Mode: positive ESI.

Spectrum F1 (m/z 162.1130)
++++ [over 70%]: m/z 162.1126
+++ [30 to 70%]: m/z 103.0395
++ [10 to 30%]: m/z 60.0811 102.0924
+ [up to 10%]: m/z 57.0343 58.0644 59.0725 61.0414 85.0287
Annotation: The ion is C7H16NO3+. Estimated probability 1.00. Retention time: 1.3 min.
Assigned peaks: 57.0343 C3H5O+ (C4H11NO2 lost); 58.0644 C3H8N+ (C4H8O3 lost); 60.0811 C3H10N+ (C4H6O3 lost); 85.0287 C4H5O2+ (C3H11NO lost); 102.0924 C5H12NO+ (C2H4O2 lost); 103.0395 C4H7O3+ (C3H9N lost); 162.1126 C7H16NO3+ (precursor)

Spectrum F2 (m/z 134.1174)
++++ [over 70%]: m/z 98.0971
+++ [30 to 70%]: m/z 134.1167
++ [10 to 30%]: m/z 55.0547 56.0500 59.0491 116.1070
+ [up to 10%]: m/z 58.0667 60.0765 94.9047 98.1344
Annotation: Level 3: C6H15NO2 | [M+H]+ | Diisopropanolamine or isomer | CC(O)CNCC(C)O. Retention time: 1.5 min.
Assigned peaks: 56.0500 C3H6N+ (C3H10O2 lost); 59.0491 C3H7O+ (C3H9NO lost); 98.0971 C6H12N+ (2 H2O lost); 116.1070 C6H14NO+ (H2O lost); 134.1167 C6H16NO2+ (precursor)

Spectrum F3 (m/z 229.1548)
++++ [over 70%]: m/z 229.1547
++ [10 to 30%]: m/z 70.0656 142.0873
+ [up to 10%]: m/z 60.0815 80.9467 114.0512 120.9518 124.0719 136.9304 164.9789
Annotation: The ion is C11H21N2O3+. Estimated probability 1.00. Retention time: 2.1 min.
Assigned peaks: 60.0815 C3H10N+ (C8H11NO3 lost); 70.0656 C4H8N+ (C7H13NO3 lost); 142.0873 C7H12NO2+ (C4H9NO lost); 229.1547 C11H21N2O3+ (precursor)
Structure candidates for C11H20N2O3 [M]+, most likely first: Tmap, CC(C(=O)N1CCCC1C(=O)[O-])[N+](C)(C)C (0.30); none of these (0.70)

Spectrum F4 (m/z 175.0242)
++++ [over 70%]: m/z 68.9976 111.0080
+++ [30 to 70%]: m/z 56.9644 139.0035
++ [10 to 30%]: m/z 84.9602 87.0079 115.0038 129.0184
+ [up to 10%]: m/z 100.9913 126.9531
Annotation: The ion is C6H7O6+. Estimated probability 1.00. Retention time: 2.3 min.
Assigned peaks: 68.9976 C3HO2+ (C3H6O4 lost); 87.0079 C3H3O3+ (C3H4O3 lost); 111.0080 C5H3O3+ (CH2O2 + H2O lost); 115.0038 C4H3O4+ (C2H4O2 lost); 129.0184 C5H5O4+ (CH2O2 lost)
Structure candidates, most likely first: Citric acid, O=C(O)CC(O)(CC(=O)O)C(=O)O as [M+H-H2O]+ (0.30); Aconitic acid, O=C(O)C=C(CC(=O)O)C(=O)O as [M+H]+ (0.11); 3,4-dihydroxyhexa-2,4-dienedioic acid, O=C(O)C=C(O)C(O)=CC(=O)O as [M+H]+ (0.05); none of these (0.54)

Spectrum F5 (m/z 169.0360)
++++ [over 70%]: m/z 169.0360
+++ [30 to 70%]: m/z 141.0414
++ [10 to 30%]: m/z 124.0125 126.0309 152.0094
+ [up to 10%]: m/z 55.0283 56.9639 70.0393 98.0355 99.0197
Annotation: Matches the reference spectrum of Uric acid. Formula C5H4N4O3, ion [M+H]+, structure O=c1[nH]c(=O)c2[nH]c(=O)[nH]c2[nH]1. Retention time: 2.3 min.
Assigned peaks: 98.0355 C3H4N3O+ (C2HNO2 lost); 126.0309 C4H4N3O2+ (HNCO lost); 141.0414 C4H5N4O2+ (CO lost); 169.0360 C5H5N4O3+ (precursor)

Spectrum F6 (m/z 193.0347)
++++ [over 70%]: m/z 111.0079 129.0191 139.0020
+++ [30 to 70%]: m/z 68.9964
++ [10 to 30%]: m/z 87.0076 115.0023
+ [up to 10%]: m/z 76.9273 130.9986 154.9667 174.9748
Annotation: Neutral formula C6H8O7 ([M+H]+); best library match Citric acid, SMILES O=C(O)CC(O)(CC(=O)O)C(=O)O. Retention time: 2.4 min.
Assigned peaks: 68.9964 C3HO2+ (C3H8O5 lost); 87.0076 C3H3O3+ (C3H6O4 lost); 111.0079 C5H3O3+ (CH6O4 lost); 115.0023 C4H3O4+ (C2H6O3 lost); 129.0191 C5H5O4+ (CH2O2 + H2O lost)

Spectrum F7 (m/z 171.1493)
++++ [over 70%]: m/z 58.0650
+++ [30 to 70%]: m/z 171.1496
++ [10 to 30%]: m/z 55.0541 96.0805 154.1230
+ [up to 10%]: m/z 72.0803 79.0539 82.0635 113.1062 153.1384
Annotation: Ion C9H19N2O+, likely [M+H]+ of C9H18N2O; structure open. Estimated probability 0.97. Retention time: 2.5 min.
Assigned peaks: 55.0541 C4H7+ (C5H12N2O lost); 58.0650 C3H8N+ (C6H11NO lost); 79.0539 C6H7+ (C3H12N2O lost); 96.0805 C6H10N+ (C3H9NO lost); 153.1384 C9H17N2+ (H2O lost); 154.1230 C9H16NO+ (NH3 lost); 171.1496 C9H19N2O+ (precursor)
Structure candidates for C9H18N2O [M+H]+, most likely first: CC1(C)CC(=NO)CC(C)(C)N1 (0.38); none of these (0.62)

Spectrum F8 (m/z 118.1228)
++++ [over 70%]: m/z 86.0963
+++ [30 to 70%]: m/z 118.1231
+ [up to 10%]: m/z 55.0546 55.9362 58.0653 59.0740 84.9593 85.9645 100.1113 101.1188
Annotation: The ion is C6H16NO+. Estimated probability 1.00. Retention time: 2.5 min.
Assigned peaks: 86.0963 C5H12N+ (CH4O lost); 118.1231 C6H16NO+ (precursor)
Structure candidates for C6H15NO [M+H]+, most likely first: N,N-diethylethanamine oxide, CC[N+]([O-])(CC)CC (0.11); none of these (0.89)

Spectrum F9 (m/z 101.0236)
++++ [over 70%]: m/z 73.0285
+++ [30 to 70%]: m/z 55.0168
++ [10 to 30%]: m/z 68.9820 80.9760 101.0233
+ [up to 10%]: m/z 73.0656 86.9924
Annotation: The ion is C4H5O3+. Estimated probability 1.00. Retention time: 2.7 min.
Assigned peaks: 55.0168 C3H3O+ (CH2O2 lost); 73.0285 C3H5O2+ (CO lost); 101.0233 C4H5O3+ (precursor)

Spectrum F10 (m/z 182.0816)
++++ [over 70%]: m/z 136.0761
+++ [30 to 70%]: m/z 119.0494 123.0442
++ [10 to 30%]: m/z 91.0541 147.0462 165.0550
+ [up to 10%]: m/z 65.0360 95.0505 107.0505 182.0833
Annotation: The ion is C9H12NO3+. Estimated probability 1.00. Retention time: 2.8 min.
Assigned peaks: 91.0541 C7H7+ (C2H5NO3 lost); 95.0505 C6H7O+ (C3H5NO2 lost); 119.0494 C8H7O+ (CH5NO2 lost); 123.0442 C7H7O2+ (C2H5NO lost); 136.0761 C8H10NO+ (CH2O2 lost); 165.0550 C9H9O3+ (NH3 lost); 182.0833 C9H12NO3+ (precursor)

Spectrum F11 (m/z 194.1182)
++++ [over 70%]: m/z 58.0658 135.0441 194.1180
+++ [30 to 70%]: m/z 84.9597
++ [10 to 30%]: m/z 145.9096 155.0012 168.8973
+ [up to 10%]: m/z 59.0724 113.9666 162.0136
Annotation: The ion is C11H16NO2+. Estimated probability 1.00. Retention time: 3.2 min.
Assigned peaks: 58.0658 C3H8N+ (C8H8O2 lost); 135.0441 C8H7O2+ (C3H9N lost); 194.1180 C11H16NO2+ (precursor)
Structure candidates for C11H16NO2 [M]+, most likely first: (4-carboxyphenyl)methyl-trimethylazanium, C[N+](C)(C)Cc1ccc(C(=O)O)cc1 (0.36); (3-carboxyphenyl)methyl-trimethylazanium, C[N+](C)(C)Cc1cccc(C(=O)O)c1 (0.05); none of these (0.59)

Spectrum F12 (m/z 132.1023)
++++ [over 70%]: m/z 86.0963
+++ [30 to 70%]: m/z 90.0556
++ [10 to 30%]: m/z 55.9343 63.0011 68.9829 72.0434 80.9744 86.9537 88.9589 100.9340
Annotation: Ion C6H14NO2+, likely [M+H]+ of C6H13NO2; structure open. Estimated probability 0.92. Retention time: 3.3 min.
Assigned peaks: 72.0434 C3H6NO+ (C3H8O lost); 86.0963 C5H12N+ (CH2O2 lost); 90.0556 C3H8NO2+ (C3H6 lost)

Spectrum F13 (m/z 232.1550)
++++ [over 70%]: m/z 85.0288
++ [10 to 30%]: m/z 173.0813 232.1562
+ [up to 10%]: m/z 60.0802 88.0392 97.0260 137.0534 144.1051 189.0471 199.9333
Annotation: Fragments are those of a acylcarnitine. Mass fits CAR 4:0, C11H21NO4, as [M+H]+. Branching and the place of the chain on the backbone are not determined. Retention time: 4.1 min.
Assigned peaks: 60.0802 C3H10N+ (C8H12O4 lost); 85.0288 C4H5O2+ (C7H17NO2 lost); 173.0813 C8H13O4+ (C3H9N lost); 232.1562 C11H22NO4+ (precursor)

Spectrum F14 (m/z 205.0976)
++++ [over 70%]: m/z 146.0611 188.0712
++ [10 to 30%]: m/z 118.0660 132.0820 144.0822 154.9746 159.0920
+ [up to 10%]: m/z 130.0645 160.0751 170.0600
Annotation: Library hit: Tryptophan; C11H12N2O2; [M+H]+; NC(Cc1c[nH]c2ccccc12)C(=O)O. The isomer O=C(O)CNCc1c[nH]c2ccccc12 fits about as well. Retention time: 5.5 min.
Assigned peaks: 118.0660 C8H8N+ (C3H5NO2 lost); 130.0645 C9H8N+ (C2H5NO2 lost); 132.0820 C9H10N+ (C2H3NO2 lost); 144.0822 C10H10N+ (CH3NO2 lost); 146.0611 C9H8NO+ (C2H5NO lost); 159.0920 C10H11N2+ (CH2O2 lost); 160.0751 C10H10NO+ (CH3NO lost); 170.0600 C11H8NO+ (H2O + NH3 lost); 188.0712 C11H10NO2+ (NH3 lost)

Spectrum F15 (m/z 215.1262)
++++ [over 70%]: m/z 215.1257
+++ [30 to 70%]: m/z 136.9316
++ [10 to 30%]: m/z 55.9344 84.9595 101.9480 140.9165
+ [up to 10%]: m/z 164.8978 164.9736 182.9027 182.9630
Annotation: No confident match or formula. Retention time: 7.3 min.

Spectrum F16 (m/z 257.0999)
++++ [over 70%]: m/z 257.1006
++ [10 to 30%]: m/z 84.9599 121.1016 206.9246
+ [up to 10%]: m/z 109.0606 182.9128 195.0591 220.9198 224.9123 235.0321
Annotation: No annotation. Retention time: 7.3 min.

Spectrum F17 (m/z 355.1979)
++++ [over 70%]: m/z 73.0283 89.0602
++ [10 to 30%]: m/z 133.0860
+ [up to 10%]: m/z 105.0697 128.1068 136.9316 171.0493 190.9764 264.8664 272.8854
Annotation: Ion C15H31O9+, likely [M+H]+ of C15H30O9; structure open. Estimated probability 0.95. Retention time: 7.8 min.
Assigned peaks: 73.0283 C3H5O2+; 89.0602 C4H9O2+; 133.0860 C6H13O3+; 171.0493 C4H11O7+ (C11H20O2 lost)
Structure candidates for C15H30O9 [M+H]+, most likely first: O=COCCOCCOCCOCCOCCOCCOCCO (in silico) (0.22); none of these (0.78)

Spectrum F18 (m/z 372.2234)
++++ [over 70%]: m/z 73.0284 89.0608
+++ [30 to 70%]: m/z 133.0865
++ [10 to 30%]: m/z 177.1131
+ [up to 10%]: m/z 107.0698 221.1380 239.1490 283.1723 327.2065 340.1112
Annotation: Ion C15H34NO9+, likely [M+NH4]+ of C15H30O9; structure open. Estimated probability 0.96. Retention time: 7.8 min.
Assigned peaks: 73.0284 C3H5O2+; 89.0608 C4H9O2+; 107.0698 C4H11O3+; 133.0865 C6H13O3+; 177.1131 C8H17O4+ (C7H17NO5 lost); 221.1380 C10H21O5+ (C5H13NO4 lost); 239.1490 C10H23O6+ (C5H11NO3 lost)
Structure candidates for C15H30O9 [M+NH4]+, most likely first: O=COCCOCCOCCOCCOCCOCCOCCO (in silico) (0.22); O=C(O)CCOCCOCCOCCOCCOCCOCCO (0.05); none of these (0.73)

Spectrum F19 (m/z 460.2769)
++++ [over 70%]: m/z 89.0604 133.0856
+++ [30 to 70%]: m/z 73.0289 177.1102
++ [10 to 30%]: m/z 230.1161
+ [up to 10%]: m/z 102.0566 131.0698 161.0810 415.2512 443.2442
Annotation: Ion C19H42NO11+, likely [M+NH4]+ of C19H38O11; structure open. Class: Carboxylic acids and derivatives. Estimated probability 0.94. Retention time: 8.7 min.
Assigned peaks: 73.0289 C3H5O2+; 89.0604 C4H9O2+; 131.0698 C6H11O3+; 133.0856 C6H13O3+; 161.0810 C7H13O4+
Structure candidates for C19H38O11 [M+NH4]+, most likely first: O=COCCOCCOCCOCCOCCOCCOCCOCCOCCO (in silico) (0.21); none of these (0.79)

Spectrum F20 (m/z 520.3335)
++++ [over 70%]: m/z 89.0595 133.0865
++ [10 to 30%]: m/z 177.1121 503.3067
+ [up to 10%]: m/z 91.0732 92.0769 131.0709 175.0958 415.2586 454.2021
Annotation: Level 3: C22H46O12 | [M+NH4]+ | undecaethylene glycol or isomer | OCCOCCOCCOCCOCCOCCOCCOCCOCCOCCOCCO. Retention time: 8.7 min.
Assigned peaks: 89.0595 C4H9O2+; 131.0709 C6H11O3+; 133.0865 C6H13O3+; 175.0958 C8H15O4+; 177.1121 C8H17O4+; 503.3067 C22H47O12+ (NH3 lost)

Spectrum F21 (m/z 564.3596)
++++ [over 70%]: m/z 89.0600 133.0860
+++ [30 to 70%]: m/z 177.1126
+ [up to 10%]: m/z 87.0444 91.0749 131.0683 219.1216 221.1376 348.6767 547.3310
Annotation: [M+NH4]+ of C24H50O13. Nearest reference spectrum dodecaethylene glycol, OCCOCCOCCOCCOCCOCCOCCOCCOCCOCCOCCOCCO; the fit is partial, so an isomer is as likely. Retention time: 9.1 min.
Assigned peaks: 87.0444 C4H7O2+; 89.0600 C4H9O2+; 91.0749 C4H11O2+; 133.0860 C6H13O3+; 177.1126 C8H17O4+; 221.1376 C10H21O5+; 547.3310 C24H51O13+ (NH3 lost)

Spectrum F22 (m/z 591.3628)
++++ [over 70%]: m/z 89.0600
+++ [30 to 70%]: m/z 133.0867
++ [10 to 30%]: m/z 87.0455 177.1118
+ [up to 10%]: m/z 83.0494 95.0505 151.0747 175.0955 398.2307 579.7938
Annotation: Tentative: HO-PEG13-OH (C26H54O14, [M+H]+), C(COCCOCCOCCOCCOCCO)OCCOCCOCCOCCOCCOCCOCCO, or a close isomer. Retention time: 9.4 min.
Assigned peaks: 89.0600 C4H9O2+; 133.0867 C6H13O3+; 177.1118 C8H17O4+

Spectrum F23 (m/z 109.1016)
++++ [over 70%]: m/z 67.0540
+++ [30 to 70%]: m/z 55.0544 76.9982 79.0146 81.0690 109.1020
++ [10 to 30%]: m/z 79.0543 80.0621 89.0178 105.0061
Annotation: The ion is C8H13+. Estimated probability 0.99. Retention time: 9.4 min.
Assigned peaks: 55.0544 C4H7+ (C4H6 lost); 67.0540 C5H7+ (C3H6 lost); 79.0543 C6H7+ (C2H6 lost); 81.0690 C6H9+ (C2H4 lost); 109.1020 C8H13+ (precursor)

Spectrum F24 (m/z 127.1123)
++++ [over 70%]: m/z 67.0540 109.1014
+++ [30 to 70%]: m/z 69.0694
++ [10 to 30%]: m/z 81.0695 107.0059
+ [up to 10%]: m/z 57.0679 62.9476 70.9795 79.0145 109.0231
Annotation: The ion is C8H15O+. Estimated probability 1.00. Retention time: 9.5 min.
Assigned peaks: 67.0540 C5H7+ (C3H8O lost); 69.0694 C5H9+ (C3H6O lost); 81.0695 C6H9+ (C2H6O lost); 109.1014 C8H13+ (H2O lost)
Structure candidates, most likely first: sulcatone, CC(=O)CCC=C(C)C as [M+H]+ (0.21); 3,5-dimethylcyclohexanone, CC1CC(=O)CC(C)C1 as [M+H]+ (0.06); 3,3-dimethylcyclohexan-1-one, CC1(C)CCCC(=O)C1 as [M+H]+ (0.05); 1,2,2-trimethylcyclopentane-1,3-diol, CC1(O)CCC(O)C1(C)C as [M+H-H2O]+ (0.04); 3,4,5-trimethylcyclopentane-1,2-diol, CC1C(C)C(O)C(O)C1C as [M+H-H2O]+ (0.03); none of these (0.61)

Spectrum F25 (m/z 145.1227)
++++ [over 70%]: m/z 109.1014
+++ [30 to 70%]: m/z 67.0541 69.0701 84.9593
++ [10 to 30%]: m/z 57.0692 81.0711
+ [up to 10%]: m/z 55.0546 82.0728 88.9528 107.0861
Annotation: Ion C8H17O2+, likely [M+H]+ of C8H16O2; structure open. Estimated probability 0.93. Retention time: 9.5 min.
Assigned peaks: 55.0546 C4H7+ (C4H10O2 lost); 57.0692 C4H9+ (C4H8O2 lost); 67.0541 C5H7+ (C3H10O2 lost); 69.0701 C5H9+ (C3H8O2 lost); 81.0711 C6H9+ (C2H8O2 lost); 109.1014 C8H13+ (2 H2O lost)

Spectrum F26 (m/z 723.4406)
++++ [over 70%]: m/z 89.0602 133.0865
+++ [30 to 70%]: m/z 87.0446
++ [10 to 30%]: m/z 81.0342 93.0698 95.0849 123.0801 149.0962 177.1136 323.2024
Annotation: C32H66O17, seen as [M+H]+; assigned to HO-PEG16-OH, OCCOCCOCCOCCOCCOCCOCCOCCOCCOCCOCCOCCOCCOCCOCCOCCO. Estimated probability 1.00. Retention time: 10.1 min.
Assigned peaks: 81.0342 C5H5O+; 87.0446 C4H7O2+; 89.0602 C4H9O2+ from *CCOCCO; 93.0698 C7H9+; 95.0849 C7H11+; 123.0801 C8H11O+; 133.0865 C6H13O3+ from *CCOCCOCCO; 149.0962 C10H13O+; 177.1136 C8H17O4+ from *CCOCCOCCOCCO; 323.2024 C22H27O2+
Structure candidates for C32H66O17 [M+H]+, most likely first: HO-PEG16-OH, OCCOCCOCCOCCOCCOCCOCCOCCOCCOCCOCCOCCOCCOCCOCCOCCO (1.00); none of these (0.00)

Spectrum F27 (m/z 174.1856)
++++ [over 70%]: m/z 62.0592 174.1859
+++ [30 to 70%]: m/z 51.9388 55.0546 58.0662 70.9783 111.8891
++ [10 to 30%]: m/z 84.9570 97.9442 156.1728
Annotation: Ion C10H24NO+, likely [M+H]+ of C10H23NO; structure open. Estimated probability 0.94. Retention time: 10.1 min.
Assigned peaks: 55.0546 C4H7+ (C6H17NO lost); 58.0662 C3H8N+ (C7H16O lost); 62.0592 C2H8NO+ (C8H16 lost); 174.1859 C10H24NO+ (precursor)
Structure candidates for C10H23NO [M+H]+, most likely first: 2-(dibutylamino)ethanol, CCCCN(CCO)CCCC (0.32); N-ethyl-N-octylhydroxylamine, CCCCCCCCN(O)CC (0.04); none of these (0.64)

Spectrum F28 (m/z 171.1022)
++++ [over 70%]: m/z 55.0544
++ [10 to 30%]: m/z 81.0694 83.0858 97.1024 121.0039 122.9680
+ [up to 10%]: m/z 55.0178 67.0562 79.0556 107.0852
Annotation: The ion is C9H15O3+. Estimated probability 1.00. Retention time: 10.5 min.
Assigned peaks: 55.0178 C3H3O+ (C6H12O2 lost); 55.0544 C4H7+ (C5H8O3 lost); 79.0556 C6H7+ (C3H8O3 lost); 81.0694 C6H9+ (C3H6O3 lost); 83.0858 C6H11+ (C3H4O3 lost); 97.1024 C7H13+ (C2H2O3 lost); 107.0852 C8H11+ (CH2O2 + H2O lost)

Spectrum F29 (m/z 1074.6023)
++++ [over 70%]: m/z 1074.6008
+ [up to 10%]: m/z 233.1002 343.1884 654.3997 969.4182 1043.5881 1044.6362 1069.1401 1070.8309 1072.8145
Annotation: No annotation. Retention time: 13.0 min.

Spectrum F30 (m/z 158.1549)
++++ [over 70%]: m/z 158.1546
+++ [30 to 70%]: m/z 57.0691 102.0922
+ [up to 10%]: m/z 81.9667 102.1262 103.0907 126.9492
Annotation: Ion C9H20NO+, likely [M+H]+ of C9H19NO; structure open. Estimated probability 0.95. Retention time: 13.1 min.
Assigned peaks: 57.0691 C4H9+ (C5H11NO lost); 102.0922 C5H12NO+ (C4H8 lost); 158.1546 C9H20NO+ (precursor)

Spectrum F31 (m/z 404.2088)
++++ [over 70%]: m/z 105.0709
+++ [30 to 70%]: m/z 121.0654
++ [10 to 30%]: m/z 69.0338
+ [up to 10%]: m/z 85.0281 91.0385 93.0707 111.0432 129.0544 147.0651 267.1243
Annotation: The ion is C22H30NO6+. Estimated probability 1.00. Retention time: 13.3 min.
Assigned peaks: 69.0338 C4H5O+; 105.0709 C8H9+; 111.0432 C6H7O2+; 121.0654 C8H9O+; 129.0544 C6H9O3+; 147.0651 C6H11O4+; 267.1243 C14H19O5+ (C8H11NO lost)

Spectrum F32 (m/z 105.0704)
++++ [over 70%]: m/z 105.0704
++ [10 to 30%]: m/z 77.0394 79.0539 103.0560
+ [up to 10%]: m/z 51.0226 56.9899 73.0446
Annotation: The ion is C8H9+. Estimated probability 1.00. Retention time: 13.3 min.
Assigned peaks: 51.0226 C4H3+ (C4H6 lost); 77.0394 C6H5+ (C2H4 lost); 79.0539 C6H7+ (C2H2 lost); 105.0704 C8H9+ (precursor)

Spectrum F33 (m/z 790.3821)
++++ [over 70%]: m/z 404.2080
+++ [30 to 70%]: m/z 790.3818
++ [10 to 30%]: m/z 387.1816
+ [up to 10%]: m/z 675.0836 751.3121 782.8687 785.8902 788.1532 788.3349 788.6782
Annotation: Ion C44H56NO12+, likely [2M+NH4]+ of C22H26O6; structure open. Another ion of the same compound would help confirm this. Estimated probability 0.91. Retention time: 13.3 min.
Assigned peaks: 387.1816 C22H27O6+; 404.2080 C22H30NO6+; 790.3818 C44H56NO12+ (precursor)

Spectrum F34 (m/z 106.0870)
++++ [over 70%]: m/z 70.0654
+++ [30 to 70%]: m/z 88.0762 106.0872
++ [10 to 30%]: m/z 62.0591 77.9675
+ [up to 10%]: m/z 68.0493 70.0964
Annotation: C4H11NO2, seen as [M+H]+; assigned to Diethanolamine, OCCNCCO. Class: Organonitrogen compounds. Estimated probability 0.93. Retention time: 13.8 min.
Assigned peaks: 62.0591 C2H8NO+ (C2H4O lost); 70.0654 C4H8N+ (2 H2O lost); 88.0762 C4H10NO+ (H2O lost); 106.0872 C4H12NO2+ (precursor)
Structure candidates for C4H11NO2 [M+H]+, most likely first: Diethanolamine, OCCNCCO (0.93); none of these (0.07)

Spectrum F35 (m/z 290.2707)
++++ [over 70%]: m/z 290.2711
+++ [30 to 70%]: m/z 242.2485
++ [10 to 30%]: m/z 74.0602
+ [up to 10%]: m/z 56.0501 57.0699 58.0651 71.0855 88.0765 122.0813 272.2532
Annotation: Ion C16H36NO3+, likely [M+H]+ of C16H35NO3; structure open. Estimated probability 0.89. Retention time: 13.9 min.
Assigned peaks: 56.0501 C3H6N+; 57.0699 C4H9+; 58.0651 C3H8N+; 71.0855 C5H11+; 74.0602 C3H8NO+; 88.0765 C4H10NO+; 122.0813 C4H12NO3+ (C12H24 lost); 242.2485 C15H32NO+ (CH4O2 lost); 290.2711 C16H36NO3+ (precursor)
Structure candidates for C16H35NO3 [M+H]+, most likely first: N,N-bis(2-hydroxyethyl)dodecan-1-amine oxide, CCCCCCCCCCCC[N+]([O-])(CCO)CCO (0.49); none of these (0.51)

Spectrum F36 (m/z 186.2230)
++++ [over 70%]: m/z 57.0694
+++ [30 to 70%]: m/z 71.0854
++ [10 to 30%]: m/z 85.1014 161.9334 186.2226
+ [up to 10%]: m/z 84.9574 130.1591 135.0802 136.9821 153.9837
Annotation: The ion is C12H28N+. Estimated probability 1.00. Retention time: 14.1 min.
Assigned peaks: 57.0694 C4H9+ (C8H19N lost); 71.0854 C5H11+ (C7H17N lost); 85.1014 C6H13+ (C6H15N lost); 130.1591 C8H20N+ (C4H8 lost); 186.2226 C12H28N+ (precursor)

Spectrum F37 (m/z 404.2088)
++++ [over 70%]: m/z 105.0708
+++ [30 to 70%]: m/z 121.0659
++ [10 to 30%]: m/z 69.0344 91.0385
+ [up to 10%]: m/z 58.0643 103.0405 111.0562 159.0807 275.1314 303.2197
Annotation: Ion C22H30NO6+, likely [M+NH4]+ of C22H26O6; structure open. Estimated probability 0.92. Retention time: 14.1 min.
Assigned peaks: 69.0344 C4H5O+; 91.0385 C3H7O3+; 105.0708 C8H9+; 121.0659 C8H9O+; 159.0807 C11H11O+
Structure candidates for C22H26O6 [M+NH4]+, most likely first: Cc1ccc(C2OC3COC(c4ccc(C)cc4)OC3C(C(O)CO)O2)cc1 (0.27); Cc1ccc(C2OCC(C(O)C(O)C3COC(c4ccc(C)cc4)O3)O2)cc1 (0.09); Cc1ccccc1C1OC2COC(c3ccccc3C)OC2C(C(O)CO)O1 (0.04); Cc1ccc(C2OCC(C3OC(c4ccc(C)cc4)OC3C(O)CO)O2)cc1 (0.03); none of these (0.57)

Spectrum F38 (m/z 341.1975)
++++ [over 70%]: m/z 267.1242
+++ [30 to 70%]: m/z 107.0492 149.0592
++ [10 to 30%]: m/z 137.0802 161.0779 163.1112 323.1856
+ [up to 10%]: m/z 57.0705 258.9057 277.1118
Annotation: Ion C18H29O6+, likely [M+H]+ of C18H28O6; structure open. Class: Benzene and substituted derivatives. Estimated probability 0.94. Retention time: 14.5 min.
Assigned peaks: 57.0705 C4H9+; 107.0492 C7H7O+; 137.0802 C5H13O4+; 149.0592 C9H9O2+ (C9H20O4 lost); 163.1112 C11H15O+ (C7H14O5 lost); 267.1242 C14H19O5+ (C4H10O lost); 323.1856 C18H27O5+ (H2O lost)
Structure candidates for C18H28O6 [M+H]+, most likely first: CC(C)(C)c1cc(CCC(=O)OCC(CO)(CO)CO)ccc1O (in silico) (0.21); none of these (0.79)

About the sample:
Acquired on: 6545 Q-TOF LC/MS
Preparation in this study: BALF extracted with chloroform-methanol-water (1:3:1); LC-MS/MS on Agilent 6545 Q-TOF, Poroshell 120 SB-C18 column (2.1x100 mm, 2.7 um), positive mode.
Run type: pooled QC
Data set: Metadata upload MSV000089900 -GNPS - Untargeted metabolomics of mice BALF (treatment of ARDS with engineered EVs) (POSITIVE mode)
Tags: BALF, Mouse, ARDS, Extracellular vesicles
